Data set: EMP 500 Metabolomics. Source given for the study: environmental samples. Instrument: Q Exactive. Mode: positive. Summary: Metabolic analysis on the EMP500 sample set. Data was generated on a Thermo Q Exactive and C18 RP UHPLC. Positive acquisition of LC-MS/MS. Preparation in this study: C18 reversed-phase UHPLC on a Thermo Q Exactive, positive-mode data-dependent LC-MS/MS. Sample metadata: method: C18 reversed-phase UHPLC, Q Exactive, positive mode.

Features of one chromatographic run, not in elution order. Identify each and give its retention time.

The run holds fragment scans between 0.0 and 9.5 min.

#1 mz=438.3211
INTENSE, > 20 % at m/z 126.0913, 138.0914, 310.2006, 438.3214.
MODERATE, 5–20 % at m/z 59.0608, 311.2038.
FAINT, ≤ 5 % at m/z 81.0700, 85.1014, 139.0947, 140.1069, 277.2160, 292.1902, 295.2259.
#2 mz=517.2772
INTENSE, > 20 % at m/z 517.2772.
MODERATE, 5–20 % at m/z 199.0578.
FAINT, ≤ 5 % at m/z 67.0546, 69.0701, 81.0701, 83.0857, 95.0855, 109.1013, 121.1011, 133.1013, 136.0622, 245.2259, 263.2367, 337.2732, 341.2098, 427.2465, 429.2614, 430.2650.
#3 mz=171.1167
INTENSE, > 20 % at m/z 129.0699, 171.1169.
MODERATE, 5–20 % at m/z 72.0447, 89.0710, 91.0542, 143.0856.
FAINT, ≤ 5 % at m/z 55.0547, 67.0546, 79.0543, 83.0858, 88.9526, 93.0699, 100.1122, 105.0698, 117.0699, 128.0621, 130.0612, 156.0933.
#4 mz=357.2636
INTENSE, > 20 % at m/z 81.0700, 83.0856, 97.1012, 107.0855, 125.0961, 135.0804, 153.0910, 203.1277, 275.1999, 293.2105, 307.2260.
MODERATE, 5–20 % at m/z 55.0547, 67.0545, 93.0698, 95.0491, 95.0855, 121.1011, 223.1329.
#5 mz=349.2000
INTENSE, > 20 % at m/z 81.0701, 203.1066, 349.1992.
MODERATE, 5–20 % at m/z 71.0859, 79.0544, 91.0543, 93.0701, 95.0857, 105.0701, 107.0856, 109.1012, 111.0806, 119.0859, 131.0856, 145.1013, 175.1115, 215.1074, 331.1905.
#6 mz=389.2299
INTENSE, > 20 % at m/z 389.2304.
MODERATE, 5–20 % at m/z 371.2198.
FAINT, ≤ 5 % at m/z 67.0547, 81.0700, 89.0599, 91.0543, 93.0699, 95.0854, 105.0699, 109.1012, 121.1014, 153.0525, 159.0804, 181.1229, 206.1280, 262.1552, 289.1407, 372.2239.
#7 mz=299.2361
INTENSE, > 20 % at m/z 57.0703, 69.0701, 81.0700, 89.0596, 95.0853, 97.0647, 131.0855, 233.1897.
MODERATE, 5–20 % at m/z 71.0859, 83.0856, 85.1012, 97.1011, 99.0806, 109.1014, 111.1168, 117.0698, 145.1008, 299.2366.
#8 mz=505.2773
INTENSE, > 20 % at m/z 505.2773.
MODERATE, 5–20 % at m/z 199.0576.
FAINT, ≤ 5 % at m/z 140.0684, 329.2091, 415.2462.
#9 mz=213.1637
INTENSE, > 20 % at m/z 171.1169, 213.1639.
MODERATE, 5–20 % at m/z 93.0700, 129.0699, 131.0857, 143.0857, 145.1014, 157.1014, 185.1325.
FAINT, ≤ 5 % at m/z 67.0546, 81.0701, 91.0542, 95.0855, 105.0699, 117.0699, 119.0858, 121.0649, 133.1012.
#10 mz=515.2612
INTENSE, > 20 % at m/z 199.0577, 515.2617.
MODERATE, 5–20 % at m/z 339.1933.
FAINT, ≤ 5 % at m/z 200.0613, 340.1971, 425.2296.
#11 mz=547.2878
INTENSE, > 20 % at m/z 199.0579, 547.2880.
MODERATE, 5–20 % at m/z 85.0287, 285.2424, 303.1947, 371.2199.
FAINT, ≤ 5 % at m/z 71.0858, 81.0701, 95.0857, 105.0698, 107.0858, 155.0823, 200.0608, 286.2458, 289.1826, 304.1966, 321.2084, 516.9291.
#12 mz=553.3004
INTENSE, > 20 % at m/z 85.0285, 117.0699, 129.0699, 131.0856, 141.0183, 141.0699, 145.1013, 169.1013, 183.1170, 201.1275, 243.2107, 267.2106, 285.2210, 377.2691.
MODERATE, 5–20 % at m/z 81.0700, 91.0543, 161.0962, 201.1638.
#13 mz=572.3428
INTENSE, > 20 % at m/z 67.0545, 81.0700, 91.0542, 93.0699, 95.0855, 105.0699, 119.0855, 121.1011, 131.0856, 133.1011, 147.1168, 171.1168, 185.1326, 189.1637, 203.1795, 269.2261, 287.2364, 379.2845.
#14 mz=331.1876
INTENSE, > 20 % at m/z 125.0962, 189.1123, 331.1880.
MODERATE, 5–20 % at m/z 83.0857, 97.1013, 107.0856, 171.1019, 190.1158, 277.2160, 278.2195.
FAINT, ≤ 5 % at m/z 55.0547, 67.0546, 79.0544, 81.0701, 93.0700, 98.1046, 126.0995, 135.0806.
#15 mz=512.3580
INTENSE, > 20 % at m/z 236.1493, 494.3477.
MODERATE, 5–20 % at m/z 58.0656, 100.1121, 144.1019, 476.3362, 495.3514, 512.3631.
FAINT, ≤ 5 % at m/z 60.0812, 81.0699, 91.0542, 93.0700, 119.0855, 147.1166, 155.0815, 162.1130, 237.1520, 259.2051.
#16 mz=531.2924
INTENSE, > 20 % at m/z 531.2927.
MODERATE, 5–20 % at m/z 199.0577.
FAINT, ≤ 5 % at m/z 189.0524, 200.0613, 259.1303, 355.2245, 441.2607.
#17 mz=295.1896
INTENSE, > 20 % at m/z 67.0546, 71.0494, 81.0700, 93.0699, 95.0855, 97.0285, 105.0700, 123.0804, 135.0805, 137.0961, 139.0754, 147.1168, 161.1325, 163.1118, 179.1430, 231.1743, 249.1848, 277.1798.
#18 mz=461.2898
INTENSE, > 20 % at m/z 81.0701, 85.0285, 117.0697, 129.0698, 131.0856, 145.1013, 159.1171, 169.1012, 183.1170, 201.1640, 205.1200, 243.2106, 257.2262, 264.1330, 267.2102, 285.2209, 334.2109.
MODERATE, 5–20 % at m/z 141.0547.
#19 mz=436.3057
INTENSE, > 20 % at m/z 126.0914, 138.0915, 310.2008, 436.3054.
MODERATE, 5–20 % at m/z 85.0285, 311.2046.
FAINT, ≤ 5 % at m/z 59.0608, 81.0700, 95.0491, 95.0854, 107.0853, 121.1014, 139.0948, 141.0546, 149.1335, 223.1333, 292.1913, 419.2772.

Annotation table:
1 (438.3211): Tentative composition C25H44NO5+. Another ion of the same compound would help confirm this. (p = 0.73). Observed at 267 s.
Annotated peaks: 292.1902 C17H26NO3+; 295.2259 C18H31O3+; 310.2006 C17H28NO4+; 438.3214 precursor
2 (517.2772): Likely formula C27H42O8 ([M+Na]+, ion C27H42NaO8+). (p = 0.94). Observed at 240 s.
Annotated peaks: 67.0546 C5H7+; 69.0701 C5H9+; 81.0701 C6H9+; 83.0857 C6H11+; 95.0855 C7H11+; 109.1013 C8H13+; 121.1011 C9H13+; 133.1013 C10H13+; 199.0578 C7H12NaO5+; 245.2259 C18H29+; 263.2367 C18H31O+; 517.2772 precursor
3 (171.1167): The ion is C13H15+. Observed at 272 s.
Annotated peaks: 55.0547 C4H7+; 67.0546 C5H7+; 79.0543 C6H7+; 83.0858 C6H11+; 91.0542 C7H7+; 93.0699 C7H9+; 105.0698 C8H9+; 117.0699 C9H9+; 129.0699 C10H9+; 143.0856 C11H11+; 171.1169 precursor
4 (357.2636): Likely formula C20H36O5 ([M+H]+, ion C20H37O5+). (p = 0.95). Observed at 260 s.
Annotated peaks: 55.0547 C4H7+; 67.0545 C5H7+; 81.0700 C6H9+; 83.0856 C6H11+; 93.0698 C7H9+; 95.0491 C6H7O+; 95.0855 C7H11+; 97.1012 C7H13+; 107.0855 C8H11+; 121.1011 C9H13+; 125.0961 C8H13O+; 135.0804 C9H11O+; 153.0910 C9H13O2+; 203.1277 C10H19O4+; 275.1999 C18H27O2+; 293.2105 C18H29O3+; 307.2260 C19H31O3+
5 (349.2000): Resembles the [M+H]+ spectrum of 9-hydroxy-1,4a-dimethyl-7-propan-2-yl-2,3,4,9,10,10a-hexahydrophenanthrene-1-carboxylic acid (CC(C)c1ccc2c(c1)C(O)CC1C(C)(C(=O)O)CCCC21C, m/z 317.2111); the precursor differs by +O2. Ion C20H29O5+, neutral C20H28O5. The formula is firmer than the structure. Observed at 213 s.
Annotated peaks: 79.0544 C6H7+; 81.0701 C6H9+; 91.0543 C7H7+; 93.0701 C7H9+; 95.0857 C7H11+; 105.0701 C8H9+; 107.0856 C8H11+; 109.1012 C8H13+; 119.0859 C9H11+; 131.0856 C10H11+; 145.1013 C11H13+; 175.1115 C12H15O+; 203.1066 C13H15O2+; 215.1074 C14H15O2+; 349.1992 precursor
6 (389.2299): Likely formula C21H34O5 ([M+Na]+, ion C21H34NaO5+). (p = 0.98). Observed at 230 s.
Annotated peaks: 67.0547 C5H7+; 81.0700 C6H9+; 91.0543 C7H7+; 93.0699 C7H9+; 95.0854 C7H11+; 105.0699 C8H9+; 109.1012 C8H13+; 121.1014 C9H13+; 153.0525 C6H10NaO3+; 159.0804 C11H11O+; 181.1229 C11H17O2+; 289.1407 C15H22NaO4+; 371.2198 C21H32NaO4+; 389.2304 precursor
7 (299.2361): The ion is C21H31O+. (p = 0.98). Observed at 293 s.
Annotated peaks: 57.0703 C4H9+; 69.0701 C5H9+; 71.0859 C5H11+; 81.0700 C6H9+; 83.0856 C6H11+; 85.1012 C6H13+; 95.0853 C7H11+; 97.0647 C6H9O+; 97.1011 C7H13+; 99.0806 C6H11O+; 109.1014 C8H13+; 111.1168 C8H15+; 117.0698 C9H9+; 131.0855 C10H11+; 145.1008 C11H13+; 233.1897 C16H25O+; 299.2366 precursor
8 (505.2773): Likely formula C26H42O8 ([M+Na]+, ion C26H42NaO8+). Observed at 259 s.
Annotated peaks: 199.0576 C7H12NaO5+; 329.2091 C19H30NaO3+; 505.2773 precursor
9 (213.1637): The ion is C16H21+. (p = 1.00). Observed at 222 s.
Annotated peaks: 67.0546 C5H7+; 81.0701 C6H9+; 91.0542 C7H7+; 93.0700 C7H9+; 95.0855 C7H11+; 105.0699 C8H9+; 117.0699 C9H9+; 119.0858 C9H11+; 129.0699 C10H9+; 131.0857 C10H11+; 133.1012 C10H13+; 143.0857 C11H11+; 145.1014 C11H13+; 157.1014 C12H13+; 171.1169 C13H15+; 185.1325 C14H17+; 213.1639 precursor
10 (515.2612): Likely formula C27H40O8 ([M+Na]+, ion C27H40NaO8+). (p = 0.99). Observed at 264 s.
Annotated peaks: 199.0577 C7H12NaO5+; 339.1933 C20H28NaO3+; 515.2617 precursor
11 (547.2878): Likely formula C28H44O9 ([M+Na]+, ion C28H44NaO9+). (p = 0.92). Observed at 237 s.
Annotated peaks: 85.0287 C4H5O2+; 199.0579 C7H12NaO5+; 285.2424 C17H33O3+; 547.2880 precursor
12 (553.3004): The ion is C29H45O10+. (p = 0.99). Observed at 218 s.
Annotated peaks: 81.0700 C6H9+; 85.0285 C4H5O2+; 91.0543 C7H7+; 117.0699 C9H9+; 129.0699 C10H9+; 131.0856 C10H11+; 141.0183 C6H5O4+; 141.0699 C11H9+; 145.1013 C11H13+; 161.0962 C11H13O+; 169.1013 C13H13+; 183.1170 C14H15+; 201.1275 C14H17O+; 201.1638 C15H21+; 243.2107 C18H27+; 267.2106 C20H27+; 285.2210 C20H29O+; 377.2691 C23H37O4+
13 (572.3428): Likely formula C29H46O10 ([M+NH4]+, ion C29H50NO10+). (p = 0.98). Observed at 262 s.
Annotated peaks: 67.0545 C5H7+; 81.0700 C6H9+; 91.0542 C7H7+; 93.0699 C7H9+; 95.0855 C7H11+; 105.0699 C8H9+; 119.0855 C9H11+; 121.1011 C9H13+; 131.0856 C10H11+; 133.1011 C10H13+; 147.1168 C11H15+; 171.1168 C13H15+; 185.1326 C14H17+; 189.1637 C14H21+; 203.1795 C15H23+; 269.2261 C20H29+; 287.2364 C20H31O+; 379.2845 C23H39O4+
14 (331.1876): Likely formula C18H28O4 ([M+Na]+, ion C18H28NaO4+). (p = 0.91). Observed at 224 s.
Annotated peaks: 55.0547 C4H7+; 67.0546 C5H7+; 79.0544 C6H7+; 81.0701 C6H9+; 83.0857 C6H11+; 93.0700 C7H9+; 97.1013 C7H13+; 107.0856 C8H11+; 125.0962 C8H13O+; 135.0806 C9H11O+; 171.1019 C9H15O3+; 189.1123 C9H17O4+; 331.1880 precursor
15 (512.3580): Likely formula C28H49NO7 ([M+H]+, ion C28H50NO7+). Observed at 204 s.
Annotated peaks: 58.0656 C3H8N+; 100.1121 C6H14N+; 119.0855 C9H11+; 144.1019 C7H14NO2+; 236.1493 C10H22NO5+; 476.3362 C28H46NO5+; 494.3477 C28H48NO6+; 512.3631 precursor
16 (531.2924): Likely formula C28H44O8 ([M+Na]+, ion C28H44NaO8+). Likely class: Prenol lipids. Observed at 269 s.
Annotated peaks: 189.0524 C9H10NaO3+; 199.0577 C7H12NaO5+; 355.2245 C21H32NaO3+; 441.2607 C25H38NaO5+; 531.2927 precursor
17 (295.1896): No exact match. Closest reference: FA 18:2;O3 ([M+H-2H2O]+ 293.2111), shifted by +1.9793 (+O -CH2). Ion formula C17H27O4+. The formula is firmer than the structure. Observed at 206 s.
Annotated peaks: 67.0546 C5H7+; 71.0494 C4H7O+; 81.0700 C6H9+; 93.0699 C7H9+; 95.0855 C7H11+; 97.0285 C5H5O2+; 105.0700 C8H9+; 123.0804 C8H11O+; 135.0805 C9H11O+; 137.0961 C9H13O+; 139.0754 C8H11O2+; 147.1168 C11H15+; 161.1325 C12H17+; 163.1118 C11H15O+; 231.1743 C16H23O+; 249.1848 C16H25O2+; 277.1798 C17H25O3+
18 (461.2898): The ion is C27H41O6+. (p = 0.99). Observed at 259 s.
Annotated peaks: 81.0701 C6H9+; 85.0285 C4H5O2+; 117.0697 C9H9+; 129.0698 C10H9+; 131.0856 C10H11+; 141.0547 C7H9O3+; 145.1013 C11H13+; 159.1171 C12H15+; 169.1012 C13H13+; 183.1170 C14H15+; 201.1640 C15H21+; 243.2106 C18H27+; 257.2262 C19H29+; 267.2102 C20H27+; 285.2209 C20H29O+
19 (436.3057): Tentative composition C25H42NO5+. (p = 0.72). Observed at 256 s.
Annotated peaks: 85.0285 C4H5O2+; 126.0914 C7H12NO+; 138.0915 C8H12NO+; 292.1913 C17H26NO3+; 310.2008 C17H28NO4+; 419.2772 C25H39O5+; 436.3054 precursor
